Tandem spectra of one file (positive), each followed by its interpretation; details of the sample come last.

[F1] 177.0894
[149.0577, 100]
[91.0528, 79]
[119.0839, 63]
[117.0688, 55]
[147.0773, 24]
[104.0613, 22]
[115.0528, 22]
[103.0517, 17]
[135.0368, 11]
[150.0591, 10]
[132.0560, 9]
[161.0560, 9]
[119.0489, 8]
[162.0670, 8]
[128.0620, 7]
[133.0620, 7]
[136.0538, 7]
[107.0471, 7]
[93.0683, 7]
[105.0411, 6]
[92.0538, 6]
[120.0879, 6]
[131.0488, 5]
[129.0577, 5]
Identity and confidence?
Ion formula C11H13O2+; adduct and structure open. Retention 303 s.
Peak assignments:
- 161.0560: C10H9O2+
- 149.0577: C9H9O2+
- 147.0773: C10H11O+
- 133.0620: C9H9O+
- 119.0839: C9H11+
- 119.0489: C8H7O+
- 117.0688: C9H9+
- 115.0528: C9H7+
- 107.0471: C7H7O+
- 103.0517: C8H7+
- 93.0683: C7H9+
- 91.0528: C7H7+

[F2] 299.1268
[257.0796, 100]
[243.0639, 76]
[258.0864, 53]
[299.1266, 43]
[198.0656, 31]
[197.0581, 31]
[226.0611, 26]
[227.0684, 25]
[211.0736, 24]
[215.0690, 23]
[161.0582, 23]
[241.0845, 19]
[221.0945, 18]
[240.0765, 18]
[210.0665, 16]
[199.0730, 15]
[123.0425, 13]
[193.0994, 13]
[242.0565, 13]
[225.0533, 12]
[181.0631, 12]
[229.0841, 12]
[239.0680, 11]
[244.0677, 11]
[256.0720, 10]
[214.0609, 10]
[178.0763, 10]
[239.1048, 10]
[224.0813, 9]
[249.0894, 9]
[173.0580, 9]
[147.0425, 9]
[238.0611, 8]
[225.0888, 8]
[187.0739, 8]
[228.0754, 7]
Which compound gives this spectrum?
Ion formula C18H19O4+; adduct and structure open. Retention 309 s.
Peak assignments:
- 299.1266: C18H19O4+ (precursor)
- 257.0796: C15H13O4+
- 249.0894: C17H13O2+
- 243.0639: C14H11O4+
- 241.0845: C15H13O3+
- 239.1048: C16H15O2+
- 239.0680: C15H11O3+
- 229.0841: C14H13O3+
- 227.0684: C14H11O3+
- 225.0888: C15H13O2+
- 225.0533: C14H9O3+
- 221.0945: C16H13O+
- 215.0690: C13H11O3+
- 211.0736: C14H11O2+
- 199.0730: C13H11O2+
- 197.0581: C13H9O2+
- 193.0994: C15H13+
- 187.0739: C12H11O2+
- 181.0631: C13H9O+
- 173.0580: C11H9O2+
- 161.0582: C10H9O2+
- 147.0425: C9H7O2+

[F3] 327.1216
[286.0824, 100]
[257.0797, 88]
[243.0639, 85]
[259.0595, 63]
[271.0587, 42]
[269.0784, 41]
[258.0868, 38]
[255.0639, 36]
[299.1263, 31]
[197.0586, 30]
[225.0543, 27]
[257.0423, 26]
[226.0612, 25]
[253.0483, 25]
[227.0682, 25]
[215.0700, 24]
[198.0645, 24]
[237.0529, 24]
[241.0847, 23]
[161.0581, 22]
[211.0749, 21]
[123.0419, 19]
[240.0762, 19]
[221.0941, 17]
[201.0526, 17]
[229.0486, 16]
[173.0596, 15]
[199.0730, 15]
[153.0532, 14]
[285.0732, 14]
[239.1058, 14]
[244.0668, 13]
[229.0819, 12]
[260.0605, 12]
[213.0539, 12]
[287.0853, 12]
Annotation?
Ion C19H19O5+, likely [M+H]+ of C19H18O5; structure open. Retention 310 s.
Peak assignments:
- 299.1263: C18H19O4+
- 285.0732: C16H13O5+
- 271.0587: C15H11O5+
- 269.0784: C16H13O4+
- 259.0595: C14H11O5+
- 257.0797: C15H13O4+
- 257.0423: C14H9O5+
- 255.0639: C15H11O4+
- 253.0483: C15H9O4+
- 243.0639: C14H11O4+
- 241.0847: C15H13O3+
- 239.1058: C16H15O2+
- 237.0529: C15H9O3+
- 229.0819: C14H13O3+
- 229.0486: C13H9O4+
- 227.0682: C14H11O3+
- 225.0543: C14H9O3+
- 221.0941: C16H13O+
- 215.0700: C13H11O3+
- 213.0539: C13H9O3+
- 211.0749: C14H11O2+
- 201.0526: C12H9O3+
- 199.0730: C13H11O2+
- 197.0586: C13H9O2+
- 173.0596: C11H9O2+
- 161.0581: C10H9O2+
- 153.0532: C8H9O3+

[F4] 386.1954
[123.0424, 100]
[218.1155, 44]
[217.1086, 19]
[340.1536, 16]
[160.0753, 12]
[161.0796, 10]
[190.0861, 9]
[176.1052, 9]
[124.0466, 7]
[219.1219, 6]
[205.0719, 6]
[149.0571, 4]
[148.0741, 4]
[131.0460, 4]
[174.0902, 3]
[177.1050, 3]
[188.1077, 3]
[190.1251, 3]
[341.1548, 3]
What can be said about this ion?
Ion formula C22H28NO5+; adduct and structure open. Retention 320 s.
Peak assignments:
- 340.1536: C20H22NO4+
- 219.1219: C10H19O5+
- 218.1155: C13H16NO2+
- 190.0861: C11H12NO2+
- 176.1052: C11H14NO+
- 161.0796: C7H13O4+
- 160.0753: C10H10NO+
- 149.0571: C9H9O2+
- 148.0741: C9H10NO+

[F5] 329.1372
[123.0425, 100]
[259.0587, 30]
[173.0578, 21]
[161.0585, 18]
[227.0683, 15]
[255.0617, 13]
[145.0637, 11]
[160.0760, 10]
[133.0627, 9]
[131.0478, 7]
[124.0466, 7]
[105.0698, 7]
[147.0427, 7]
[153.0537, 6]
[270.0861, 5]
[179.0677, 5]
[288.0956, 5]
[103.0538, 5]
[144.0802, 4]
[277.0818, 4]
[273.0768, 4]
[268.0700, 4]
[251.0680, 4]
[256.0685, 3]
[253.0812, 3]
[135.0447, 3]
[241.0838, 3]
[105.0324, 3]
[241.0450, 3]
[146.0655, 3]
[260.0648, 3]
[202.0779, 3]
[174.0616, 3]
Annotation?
Ion formula C19H21O5+; adduct and structure open. Retention 321 s.
Peak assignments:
- 277.0818: C18H13O3+
- 259.0587: C14H11O5+
- 255.0617: C15H11O4+
- 227.0683: C14H11O3+
- 179.0677: C10H11O3+
- 173.0578: C11H9O2+
- 161.0585: C10H9O2+
- 153.0537: C8H9O3+
- 147.0427: C9H7O2+
- 145.0637: C10H9O+
- 133.0627: C9H9O+
- 105.0698: C8H9+
- 103.0538: C8H7+

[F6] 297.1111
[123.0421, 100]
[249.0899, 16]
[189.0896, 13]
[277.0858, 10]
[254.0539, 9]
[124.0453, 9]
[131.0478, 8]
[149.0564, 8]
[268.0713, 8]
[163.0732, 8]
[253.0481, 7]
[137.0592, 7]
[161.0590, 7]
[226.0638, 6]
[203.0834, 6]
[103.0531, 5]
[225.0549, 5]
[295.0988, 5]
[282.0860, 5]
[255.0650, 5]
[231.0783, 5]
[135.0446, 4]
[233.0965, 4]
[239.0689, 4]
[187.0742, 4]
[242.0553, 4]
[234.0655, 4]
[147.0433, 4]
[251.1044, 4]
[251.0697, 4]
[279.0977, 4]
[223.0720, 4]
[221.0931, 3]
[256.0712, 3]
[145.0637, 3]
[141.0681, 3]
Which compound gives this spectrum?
Tentative composition C18H17O4+. Retention 324 s.
Peak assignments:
- 255.0650: C15H11O4+
- 253.0481: C15H9O4+
- 249.0899: C17H13O2+
- 239.0689: C15H11O3+
- 231.0783: C17H11O+
- 203.0834: C16H11+
- 189.0896: C12H13O2+
- 187.0742: C12H11O2+
- 163.0732: C10H11O2+
- 161.0590: C10H9O2+
- 149.0564: C9H9O2+
- 137.0592: C8H9O2+
- 103.0531: C8H7+

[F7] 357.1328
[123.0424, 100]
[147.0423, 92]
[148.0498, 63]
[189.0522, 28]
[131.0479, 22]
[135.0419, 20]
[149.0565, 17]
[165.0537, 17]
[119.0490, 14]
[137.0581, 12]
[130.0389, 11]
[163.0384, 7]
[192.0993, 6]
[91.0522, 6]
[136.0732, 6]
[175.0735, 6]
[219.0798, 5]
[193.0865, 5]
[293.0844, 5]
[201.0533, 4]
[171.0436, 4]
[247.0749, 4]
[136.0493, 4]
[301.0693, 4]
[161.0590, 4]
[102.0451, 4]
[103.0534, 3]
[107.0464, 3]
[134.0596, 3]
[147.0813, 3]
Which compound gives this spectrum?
Ion formula C20H21O6+; adduct and structure open. Retention 328 s.
Peak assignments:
- 247.0749: C17H11O2+
- 219.0798: C16H11O+
- 201.0533: C12H9O3+
- 189.0522: C11H9O3+
- 175.0735: C11H11O2+
- 171.0436: C11H7O2+
- 165.0537: C9H9O3+
- 163.0384: C9H7O3+
- 149.0565: C9H9O2+
- 147.0423: C9H7O2+
- 137.0581: C8H9O2+
- 135.0419: C8H7O2+
- 119.0490: C8H7O+
- 91.0522: C7H7+

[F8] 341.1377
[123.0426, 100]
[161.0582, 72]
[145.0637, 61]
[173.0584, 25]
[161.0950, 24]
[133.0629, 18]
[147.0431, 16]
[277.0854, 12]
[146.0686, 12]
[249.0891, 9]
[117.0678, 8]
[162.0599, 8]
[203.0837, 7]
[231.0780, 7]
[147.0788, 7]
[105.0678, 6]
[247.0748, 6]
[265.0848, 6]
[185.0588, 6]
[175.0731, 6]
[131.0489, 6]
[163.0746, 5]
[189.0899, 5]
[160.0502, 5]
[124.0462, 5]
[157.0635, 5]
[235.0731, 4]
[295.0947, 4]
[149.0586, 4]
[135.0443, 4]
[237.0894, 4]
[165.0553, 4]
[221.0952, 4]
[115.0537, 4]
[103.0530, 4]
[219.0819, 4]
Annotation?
Ion formula C20H21O5+; adduct and structure open. Retention 329 s.
Peak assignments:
- 295.0947: C18H15O4+
- 277.0854: C18H13O3+
- 265.0848: C17H13O3+
- 249.0891: C17H13O2+
- 247.0748: C17H11O2+
- 235.0731: C16H11O2+
- 231.0780: C17H11O+
- 203.0837: C16H11+
- 189.0899: C12H13O2+
- 185.0588: C12H9O2+
- 175.0731: C11H11O2+
- 173.0584: C11H9O2+
- 163.0746: C10H11O2+
- 161.0950: C11H13O+
- 161.0582: C10H9O2+
- 157.0635: C11H9O+
- 147.0788: C10H11O+
- 147.0431: C9H7O2+
- 145.0637: C10H9O+
- 133.0629: C9H9O+
- 117.0678: C9H9+
- 105.0678: C8H9+

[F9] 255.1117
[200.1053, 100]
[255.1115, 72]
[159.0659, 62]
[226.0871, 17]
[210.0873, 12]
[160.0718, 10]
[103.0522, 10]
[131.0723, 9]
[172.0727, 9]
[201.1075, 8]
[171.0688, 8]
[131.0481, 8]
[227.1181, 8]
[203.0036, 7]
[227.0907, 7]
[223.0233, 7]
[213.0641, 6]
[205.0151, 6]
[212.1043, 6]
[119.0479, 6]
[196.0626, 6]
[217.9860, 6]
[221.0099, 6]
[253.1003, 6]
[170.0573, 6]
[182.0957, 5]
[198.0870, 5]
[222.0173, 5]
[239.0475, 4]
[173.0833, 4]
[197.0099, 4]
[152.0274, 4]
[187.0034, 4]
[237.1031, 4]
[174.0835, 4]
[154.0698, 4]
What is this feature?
Tentative composition C15H15N2O2+. Retention 329 s.
Peak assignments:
- 255.1115: C15H15N2O2+ (precursor)
- 227.1181: C14H15N2O+
- 213.0641: C12H9N2O2+
- 212.1043: C14H14NO+
- 210.0873: C14H12NO+
- 200.1053: C13H14NO+
- 198.0870: C13H12NO+
- 182.0957: C13H12N+
- 172.0727: C11H10NO+
- 170.0573: C11H8NO+
- 119.0479: C8H7O+
- 103.0522: C8H7+

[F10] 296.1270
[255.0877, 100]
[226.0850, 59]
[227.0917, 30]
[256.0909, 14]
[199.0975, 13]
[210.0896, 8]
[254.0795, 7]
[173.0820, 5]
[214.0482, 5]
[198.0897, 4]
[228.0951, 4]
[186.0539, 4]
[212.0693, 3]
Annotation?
Ion C18H18NO3+, likely [M+H]+ of C18H17NO3; structure open. Retention 340 s.
Peak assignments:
- 254.0795: C15H12NO3+
- 226.0850: C14H12NO2+
- 214.0482: C12H8NO3+
- 210.0896: C14H12NO+
- 198.0897: C13H12NO+

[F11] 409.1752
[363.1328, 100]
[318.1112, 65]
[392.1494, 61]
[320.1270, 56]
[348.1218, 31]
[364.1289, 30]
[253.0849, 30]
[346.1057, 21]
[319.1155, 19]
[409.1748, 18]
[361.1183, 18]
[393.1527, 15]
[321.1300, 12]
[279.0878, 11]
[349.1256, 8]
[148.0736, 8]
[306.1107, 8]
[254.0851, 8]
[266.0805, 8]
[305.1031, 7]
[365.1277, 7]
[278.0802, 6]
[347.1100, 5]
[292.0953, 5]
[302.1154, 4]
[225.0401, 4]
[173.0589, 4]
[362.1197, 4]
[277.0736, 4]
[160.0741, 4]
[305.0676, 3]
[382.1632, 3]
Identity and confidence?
Ion formula C23H25N2O5+; adduct and structure open. Retention 344 s.
Peak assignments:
- 409.1748: C23H25N2O5+ (precursor)
- 392.1494: C23H22NO5+
- 363.1328: C21H19N2O4+
- 361.1183: C21H17N2O4+
- 348.1218: C21H18NO4+
- 346.1057: C21H16NO4+
- 320.1270: C20H18NO3+
- 318.1112: C20H16NO3+
- 306.1107: C19H16NO3+
- 305.1031: C22H13N2+
- 302.1154: C20H16NO2+
- 292.0953: C18H14NO3+
- 279.0878: C20H11N2+
- 278.0802: C17H12NO3+
- 266.0805: C16H12NO3+
- 253.0849: C16H13O3+
- 148.0736: C9H10NO+

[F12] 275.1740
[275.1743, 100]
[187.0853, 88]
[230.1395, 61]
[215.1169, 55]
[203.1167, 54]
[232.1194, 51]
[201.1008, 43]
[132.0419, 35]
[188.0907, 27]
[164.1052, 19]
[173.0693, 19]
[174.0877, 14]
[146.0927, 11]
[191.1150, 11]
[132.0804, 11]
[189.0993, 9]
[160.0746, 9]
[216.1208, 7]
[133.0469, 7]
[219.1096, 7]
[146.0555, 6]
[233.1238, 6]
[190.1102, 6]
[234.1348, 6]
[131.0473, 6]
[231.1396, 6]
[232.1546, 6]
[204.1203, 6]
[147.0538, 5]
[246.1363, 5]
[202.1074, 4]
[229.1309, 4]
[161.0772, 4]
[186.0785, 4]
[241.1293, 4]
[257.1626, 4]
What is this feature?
Level 4: C16H22N2O2 | [M+H]+. Retention 344 s.
Peak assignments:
- 275.1743: C16H23N2O2+ (precursor)
- 257.1626: C16H21N2O+
- 241.1293: C15H17N2O+
- 229.1309: C14H17N2O+
- 219.1096: C12H15N2O2+
- 215.1169: C13H15N2O+
- 203.1167: C12H15N2O+
- 201.1008: C12H13N2O+
- 191.1150: C11H15N2O+
- 189.0993: C11H13N2O+
- 187.0853: C11H11N2O+
- 174.0877: C11H12NO+
- 173.0693: C10H9N2O+
- 164.1052: C10H14NO+
- 160.0746: C10H10NO+
- 147.0538: C8H7N2O+
- 132.0804: C9H10N+
- 132.0419: C8H6NO+

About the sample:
Source given for the study: food metagenome
Instrument: maXis
Study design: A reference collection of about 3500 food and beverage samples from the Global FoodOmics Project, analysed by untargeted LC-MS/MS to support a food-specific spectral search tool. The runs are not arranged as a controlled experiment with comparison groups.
Extract: ethanol
Method: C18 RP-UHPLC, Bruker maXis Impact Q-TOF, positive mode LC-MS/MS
Material: food and beverage
Title: Global Foodomics dataset 3500
Keywords: food
